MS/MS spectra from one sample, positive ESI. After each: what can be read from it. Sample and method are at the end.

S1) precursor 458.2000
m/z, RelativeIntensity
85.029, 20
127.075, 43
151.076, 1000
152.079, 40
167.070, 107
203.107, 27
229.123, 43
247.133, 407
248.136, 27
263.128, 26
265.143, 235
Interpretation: C21H32NO10+; most likely C21H28O10 as [M+NH4]+. No structure assigned. Class: Organooxygen compounds. Confidence 0.98. Elutes at 3.1 min.
Ranked candidates for C21H28O10 [M+NH4]+: gamma-CEHC glucuronide, Cc1c(OC2OC(C(=O)O)C(O)C(O)C2O)cc2c(c1C)OC(C)(CCC(=O)O)CC2: 0.45 | none of these: 0.55
Annotated peaks: m/z 265.143 C15H21O4+ | m/z 247.133 C15H19O3+ | m/z 229.123 C15H17O2+ | m/z 167.070 C9H11O3+ | m/z 151.076 C9H11O2+ | m/z 127.075 C7H11O2+

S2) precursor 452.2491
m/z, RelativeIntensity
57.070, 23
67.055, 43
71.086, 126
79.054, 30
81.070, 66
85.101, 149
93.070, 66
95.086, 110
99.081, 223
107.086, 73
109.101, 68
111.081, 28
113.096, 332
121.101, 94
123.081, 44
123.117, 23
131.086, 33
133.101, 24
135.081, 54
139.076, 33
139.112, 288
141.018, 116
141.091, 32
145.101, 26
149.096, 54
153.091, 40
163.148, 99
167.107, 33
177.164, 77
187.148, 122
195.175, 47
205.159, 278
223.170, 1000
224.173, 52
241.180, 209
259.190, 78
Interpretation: C20H38NO10+; most likely C20H34O10 as [M+NH4]+. No structure assigned. Confidence 0.95. Elutes at 3.2 min.
Annotated peaks: m/z 259.190 C14H27O4+ | m/z 241.180 C14H25O3+ | m/z 223.170 C14H23O2+ | m/z 205.159 C14H21O+ | m/z 195.175 C13H23O+ | m/z 187.148 C14H19+ | m/z 177.164 C13H21+ | m/z 163.148 C12H19+ | m/z 149.096 C10H13O+ | m/z 141.018 C6H5O4+ | m/z 139.112 C9H15O+ | m/z 135.081 C9H11O+ | m/z 123.081 C8H11O+ | m/z 121.101 C9H13+ | m/z 113.096 C7H13O+ | m/z 109.101 C8H13+ | m/z 107.086 C8H11+ | m/z 99.081 C6H11O+ | m/z 95.086 C7H11+ | m/z 93.070 C7H9+ | m/z 85.101 C6H13+ | m/z 81.070 C6H9+ | m/z 71.086 C5H11+ | m/z 67.055 C5H7+

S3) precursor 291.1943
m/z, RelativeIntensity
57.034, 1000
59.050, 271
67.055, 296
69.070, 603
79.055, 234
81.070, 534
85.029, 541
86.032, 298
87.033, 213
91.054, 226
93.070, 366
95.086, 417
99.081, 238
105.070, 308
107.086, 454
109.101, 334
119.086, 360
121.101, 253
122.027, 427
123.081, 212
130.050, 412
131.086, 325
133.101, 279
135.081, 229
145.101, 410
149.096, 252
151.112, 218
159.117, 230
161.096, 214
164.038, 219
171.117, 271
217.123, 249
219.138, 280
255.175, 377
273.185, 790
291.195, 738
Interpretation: Composition C18H27O3+; not identified further. Confidence 1.00. Elutes at 3.1 min.
Annotated peaks: m/z 291.195 precursor | m/z 273.185 C18H25O2+ loss of H2O | m/z 255.175 C18H23O+ loss of 2 H2O | m/z 219.138 C14H19O2+ loss of C4H8O | m/z 217.123 C14H17O2+ loss of C4H10O | m/z 171.117 C13H15+ | m/z 161.096 C11H13O+ | m/z 159.117 C12H15+ | m/z 151.112 C10H15O+ | m/z 149.096 C10H13O+ | m/z 145.101 C11H13+ | m/z 135.081 C9H11O+ | m/z 133.101 C10H13+ | m/z 131.086 C10H11+ | m/z 123.081 C8H11O+ | m/z 121.101 C9H13+ | m/z 119.086 C9H11+ | m/z 109.101 C8H13+ | m/z 107.086 C8H11+ | m/z 105.070 C8H9+ | m/z 99.081 C6H11O+ | m/z 95.086 C7H11+ | m/z 93.070 C7H9+ | m/z 91.054 C7H7+ | m/z 85.029 C4H5O2+ | m/z 81.070 C6H9+ | m/z 79.055 C6H7+ | m/z 69.070 C5H9+ | m/z 67.055 C5H7+ | m/z 59.050 C3H7O+ | m/z 57.034 C3H5O+

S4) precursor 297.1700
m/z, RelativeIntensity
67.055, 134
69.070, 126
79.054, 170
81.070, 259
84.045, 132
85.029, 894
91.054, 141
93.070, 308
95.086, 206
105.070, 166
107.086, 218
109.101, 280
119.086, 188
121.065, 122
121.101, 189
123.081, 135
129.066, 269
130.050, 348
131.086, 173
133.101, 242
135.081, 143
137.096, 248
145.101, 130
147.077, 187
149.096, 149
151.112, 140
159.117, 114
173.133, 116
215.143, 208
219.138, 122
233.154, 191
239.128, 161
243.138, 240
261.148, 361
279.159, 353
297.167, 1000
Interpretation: Unknown. Elutes at 3.1 min.

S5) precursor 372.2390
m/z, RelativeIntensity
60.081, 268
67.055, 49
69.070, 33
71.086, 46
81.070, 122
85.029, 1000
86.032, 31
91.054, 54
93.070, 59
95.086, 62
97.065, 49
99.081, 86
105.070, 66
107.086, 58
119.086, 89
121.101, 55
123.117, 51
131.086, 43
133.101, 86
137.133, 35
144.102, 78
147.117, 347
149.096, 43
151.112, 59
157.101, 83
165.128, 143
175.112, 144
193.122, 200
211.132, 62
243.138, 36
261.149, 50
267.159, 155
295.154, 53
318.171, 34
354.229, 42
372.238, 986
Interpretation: acylcarnitine; CAR 12:2;O2; C19H33NO6; [M+H]+. Elutes at 3.1 min.
Annotated peaks: m/z 372.238 precursor | m/z 354.229 C19H32NO5+ loss of H2O | m/z 295.154 C16H23O5+ loss of C3H11NO | m/z 267.159 C15H23O4+ | m/z 261.149 C16H21O3+ | m/z 211.132 C12H19O3+ | m/z 193.122 C12H17O2+ | m/z 175.112 C12H15O+ | m/z 165.128 C11H17O+ | m/z 157.101 C12H13+ | m/z 151.112 C10H15O+ | m/z 149.096 C10H13O+ | m/z 147.117 C11H15+ | m/z 144.102 C7H14NO2+ | m/z 133.101 C10H13+ | m/z 131.086 C10H11+ | m/z 123.117 C9H15+ | m/z 121.101 C9H13+ | m/z 119.086 C9H11+ | m/z 107.086 C8H11+ | m/z 105.070 C8H9+ | m/z 99.081 C6H11O+ | m/z 97.065 C6H9O+ | m/z 95.086 C7H11+ | m/z 93.070 C7H9+ | m/z 91.054 C7H7+ | m/z 85.029 C4H5O2+ | m/z 81.070 C6H9+ | m/z 71.086 C5H11+ | m/z 67.055 C5H7+ | m/z 60.081 C3H10N+

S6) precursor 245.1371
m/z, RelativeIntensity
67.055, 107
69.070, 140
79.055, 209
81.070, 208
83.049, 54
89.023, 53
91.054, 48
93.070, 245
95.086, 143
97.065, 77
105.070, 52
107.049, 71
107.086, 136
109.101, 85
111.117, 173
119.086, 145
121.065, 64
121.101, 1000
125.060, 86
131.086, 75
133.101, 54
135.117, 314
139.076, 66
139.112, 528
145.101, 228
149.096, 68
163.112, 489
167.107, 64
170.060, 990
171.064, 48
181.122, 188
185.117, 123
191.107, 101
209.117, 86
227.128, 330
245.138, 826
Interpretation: C12H21O5+; most likely C12H20O5 as [M+H]+. No structure assigned. Confidence 0.92. Elutes at 3.1 min.
Ranked candidates for C12H20O5 [M+H]+: Pandangolide 1a, CC1CCCCCC(O)C(=O)C(O)CC(=O)O1: 0.09 | 6-[5-(carboxymethyl)oxolan-2-yl]hexanoic acid, O=C(O)CCCCCC1CCC(CC(=O)O)O1: 0.05 | O=C(O)CCCCCCCC1OC(=O)CC1O: 0.03 | none of these: 0.83
Annotated peaks: m/z 245.138 precursor | m/z 227.128 C12H19O4+ loss of H2O | m/z 209.117 C12H17O3+ loss of 2 H2O | m/z 191.107 C12H15O2+ loss of 3 H2O | m/z 185.117 C10H17O3+ loss of C2H4O2 | m/z 181.122 C11H17O2+ loss of CH2O2 + H2O | m/z 167.107 C10H15O2+ loss of C2H6O3 | m/z 163.112 C11H15O+ loss of CH6O4 | m/z 149.096 C10H13O+ loss of C2H8O4 | m/z 145.101 C11H13+ | m/z 139.112 C9H15O+ | m/z 139.076 C8H11O2+ | m/z 135.117 C10H15+ | m/z 133.101 C10H13+ | m/z 131.086 C10H11+ | m/z 125.060 C7H9O2+ | m/z 121.101 C9H13+ | m/z 121.065 C8H9O+ | m/z 119.086 C9H11+ | m/z 111.117 C8H15+ | m/z 109.101 C8H13+ | m/z 107.086 C8H11+ | m/z 107.049 C7H7O+ | m/z 105.070 C8H9+ | m/z 97.065 C6H9O+ | m/z 95.086 C7H11+ | m/z 93.070 C7H9+ | m/z 91.054 C7H7+ | m/z 89.023 C3H5O3+ | m/z 83.049 C5H7O+ | m/z 81.070 C6H9+ | m/z 79.055 C6H7+ | m/z 69.070 C5H9+ | m/z 67.055 C5H7+

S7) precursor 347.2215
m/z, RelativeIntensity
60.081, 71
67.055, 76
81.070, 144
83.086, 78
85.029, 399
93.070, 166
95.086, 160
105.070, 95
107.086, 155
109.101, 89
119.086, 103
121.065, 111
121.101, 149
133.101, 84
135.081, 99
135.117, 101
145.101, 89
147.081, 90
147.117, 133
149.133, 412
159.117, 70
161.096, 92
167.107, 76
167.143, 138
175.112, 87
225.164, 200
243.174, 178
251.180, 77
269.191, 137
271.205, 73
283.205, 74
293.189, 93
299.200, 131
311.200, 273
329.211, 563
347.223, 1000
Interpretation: Composition C21H31O4+; not identified further. Class: Steroids and steroid derivatives. Confidence 1.00. Elutes at 3.1 min.
Annotated peaks: m/z 347.223 precursor | m/z 329.211 C21H29O3+ loss of H2O | m/z 311.200 C21H27O2+ loss of 2 H2O | m/z 299.200 C20H27O2+ loss of CH4O2 | m/z 293.189 C21H25O+ loss of 3 H2O | m/z 283.205 C20H27O+ loss of CH2O2 + H2O | m/z 271.205 C19H27O+ loss of C2H4O3 | m/z 269.191 C19H25O+ loss of C2H6O3 | m/z 251.180 C19H23+ loss of C2H8O4 | m/z 243.174 C17H23O+ | m/z 225.164 C17H21+ | m/z 175.112 C12H15O+ | m/z 167.143 C11H19O+ | m/z 167.107 C10H15O2+ | m/z 161.096 C11H13O+ | m/z 159.117 C12H15+ | m/z 149.133 C11H17+ | m/z 147.117 C11H15+ | m/z 147.081 C10H11O+ | m/z 145.101 C11H13+ | m/z 135.117 C10H15+ | m/z 135.081 C9H11O+ | m/z 133.101 C10H13+ | m/z 121.101 C9H13+ | m/z 121.065 C8H9O+ | m/z 119.086 C9H11+ | m/z 109.101 C8H13+ | m/z 107.086 C8H11+ | m/z 105.070 C8H9+ | m/z 95.086 C7H11+ | m/z 93.070 C7H9+ | m/z 85.029 C4H5O2+ | m/z 83.086 C6H11+ | m/z 81.070 C6H9+ | m/z 67.055 C5H7+

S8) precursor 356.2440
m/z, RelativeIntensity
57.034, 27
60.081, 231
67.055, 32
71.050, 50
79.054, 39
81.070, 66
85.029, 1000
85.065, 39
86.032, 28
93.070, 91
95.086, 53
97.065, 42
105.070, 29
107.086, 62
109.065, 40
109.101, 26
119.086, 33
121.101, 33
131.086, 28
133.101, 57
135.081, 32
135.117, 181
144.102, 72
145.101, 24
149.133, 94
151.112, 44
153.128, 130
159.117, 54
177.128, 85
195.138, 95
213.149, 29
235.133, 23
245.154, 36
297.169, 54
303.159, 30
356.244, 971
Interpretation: [M+H]+ of CAR 12:2;O, C19H33NO5 (rule-based lipid annotation). Elutes at 3.1 min.
Annotated peaks: m/z 356.244 precursor | m/z 297.169 C16H25O5+ loss of C3H9N | m/z 195.138 C12H19O2+ | m/z 177.128 C12H17O+ | m/z 159.117 C12H15+ | m/z 153.128 C10H17O+ | m/z 151.112 C10H15O+ | m/z 149.133 C11H17+ | m/z 144.102 C7H14NO2+ | m/z 135.117 C10H15+ | m/z 133.101 C10H13+ | m/z 109.065 C7H9O+ | m/z 107.086 C8H11+ | m/z 97.065 C6H9O+ | m/z 95.086 C7H11+ | m/z 93.070 C7H9+ | m/z 85.029 C4H5O2+ | m/z 81.070 C6H9+ | m/z 71.050 C4H7O+ | m/z 60.081 C3H10N+

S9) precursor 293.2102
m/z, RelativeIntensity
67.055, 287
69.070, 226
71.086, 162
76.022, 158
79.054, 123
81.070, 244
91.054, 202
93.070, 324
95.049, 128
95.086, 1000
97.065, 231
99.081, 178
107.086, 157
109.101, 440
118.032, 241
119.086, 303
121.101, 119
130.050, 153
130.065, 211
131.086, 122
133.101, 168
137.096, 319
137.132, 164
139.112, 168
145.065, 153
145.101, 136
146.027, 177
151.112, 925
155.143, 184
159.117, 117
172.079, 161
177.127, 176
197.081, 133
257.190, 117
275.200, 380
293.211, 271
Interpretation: Composition C18H29O3+; not identified further. Confidence 1.00. Elutes at 3.1 min.
Annotated peaks: m/z 293.211 precursor | m/z 275.200 C18H27O2+ loss of H2O | m/z 257.190 C18H25O+ loss of 2 H2O | m/z 177.127 C12H17O+ | m/z 159.117 C12H15+ | m/z 155.143 C10H19O+ | m/z 151.112 C10H15O+ | m/z 145.101 C11H13+ | m/z 145.065 C10H9O+ | m/z 139.112 C9H15O+ | m/z 137.132 C10H17+ | m/z 137.096 C9H13O+ | m/z 133.101 C10H13+ | m/z 131.086 C10H11+ | m/z 121.101 C9H13+ | m/z 119.086 C9H11+ | m/z 109.101 C8H13+ | m/z 107.086 C8H11+ | m/z 99.081 C6H11O+ | m/z 97.065 C6H9O+ | m/z 95.086 C7H11+ | m/z 95.049 C6H7O+ | m/z 93.070 C7H9+ | m/z 91.054 C7H7+ | m/z 81.070 C6H9+ | m/z 79.054 C6H7+ | m/z 71.086 C5H11+ | m/z 69.070 C5H9+ | m/z 67.055 C5H7+

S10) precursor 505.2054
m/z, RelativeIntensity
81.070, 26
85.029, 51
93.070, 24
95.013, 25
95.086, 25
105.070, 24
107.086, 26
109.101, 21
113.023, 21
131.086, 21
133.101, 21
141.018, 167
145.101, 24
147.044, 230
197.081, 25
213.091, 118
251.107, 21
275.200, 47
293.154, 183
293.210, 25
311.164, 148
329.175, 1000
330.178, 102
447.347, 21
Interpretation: C26H33O10+; most likely C26H32O10 as [M+H]+. No structure assigned. Confidence 0.91. Elutes at 3.1 min.
Annotated peaks: m/z 329.175 C20H25O4+ | m/z 311.164 C20H23O3+ | m/z 293.154 C20H21O2+ | m/z 275.200 C18H27O2+ | m/z 213.091 C14H13O2+ | m/z 147.044 C9H7O2+ | m/z 141.018 C6H5O4+ | m/z 85.029 C4H5O2+

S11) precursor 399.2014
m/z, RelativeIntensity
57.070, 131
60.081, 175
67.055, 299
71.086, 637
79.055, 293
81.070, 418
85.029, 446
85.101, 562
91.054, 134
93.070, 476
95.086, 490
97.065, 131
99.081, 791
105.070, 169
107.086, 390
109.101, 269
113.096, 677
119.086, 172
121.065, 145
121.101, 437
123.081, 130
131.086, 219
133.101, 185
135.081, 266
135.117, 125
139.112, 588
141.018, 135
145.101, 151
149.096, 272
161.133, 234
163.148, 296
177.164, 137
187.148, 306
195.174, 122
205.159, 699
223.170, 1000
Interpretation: Composition C20H31O8+; not identified further. Confidence 0.93. Elutes at 3.2 min.
Annotated peaks: m/z 223.170 C14H23O2+ | m/z 205.159 C14H21O+ | m/z 195.174 C13H23O+ | m/z 187.148 C14H19+ | m/z 177.164 C13H21+ | m/z 163.148 C12H19+ | m/z 161.133 C12H17+ | m/z 149.096 C10H13O+ | m/z 145.101 C11H13+ | m/z 141.018 C6H5O4+ | m/z 139.112 C9H15O+ | m/z 135.117 C10H15+ | m/z 135.081 C9H11O+ | m/z 133.101 C10H13+ | m/z 131.086 C10H11+ | m/z 123.081 C8H11O+ | m/z 121.101 C9H13+ | m/z 121.065 C8H9O+ | m/z 119.086 C9H11+ | m/z 113.096 C7H13O+ | m/z 109.101 C8H13+ | m/z 107.086 C8H11+ | m/z 105.070 C8H9+ | m/z 99.081 C6H11O+ | m/z 97.065 C6H9O+ | m/z 95.086 C7H11+ | m/z 93.070 C7H9+ | m/z 91.054 C7H7+ | m/z 85.101 C6H13+ | m/z 85.029 C4H5O2+ | m/z 81.070 C6H9+ | m/z 79.055 C6H7+ | m/z 71.086 C5H11+ | m/z 67.055 C5H7+ | m/z 57.070 C4H9+

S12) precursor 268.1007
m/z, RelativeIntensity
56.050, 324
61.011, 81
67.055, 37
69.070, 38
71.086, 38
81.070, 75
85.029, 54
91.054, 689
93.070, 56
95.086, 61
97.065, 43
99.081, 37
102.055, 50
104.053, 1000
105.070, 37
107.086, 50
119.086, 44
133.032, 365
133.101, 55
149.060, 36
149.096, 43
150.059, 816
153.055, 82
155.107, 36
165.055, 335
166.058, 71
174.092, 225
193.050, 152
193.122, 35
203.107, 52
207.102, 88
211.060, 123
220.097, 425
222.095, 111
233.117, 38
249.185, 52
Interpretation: [M+H]+ of C13H17NO3S; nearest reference CSCCC(NC(=O)Cc1ccccc1)C(=O)O, or a close isomer. Elutes at 3.1 min.
Annotated peaks: m/z 222.095 C12H16NOS+ loss of CH2O2 | m/z 220.097 C12H14NO3+ loss of CH4S | m/z 174.092 C11H12NO+ loss of C2H6O2S | m/z 150.059 C5H12NO2S+ | m/z 133.032 C5H9O2S+ | m/z 104.053 C4H10NS+ | m/z 102.055 C4H8NO2+ | m/z 91.054 C7H7+ | m/z 85.029 C4H5O2+ | m/z 61.011 C2H5S+ | m/z 56.050 C3H6N+

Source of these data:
Organism or sample type: Homo sapiens
MS platform: Q Exactive
Study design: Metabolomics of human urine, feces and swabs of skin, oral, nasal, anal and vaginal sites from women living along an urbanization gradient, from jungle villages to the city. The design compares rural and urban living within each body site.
This injection: material: urine; extract: methanol; clinical group: healthy; method: C18 positive ESI, Q Exactive
Study: Amerindians UrbanizationGradient
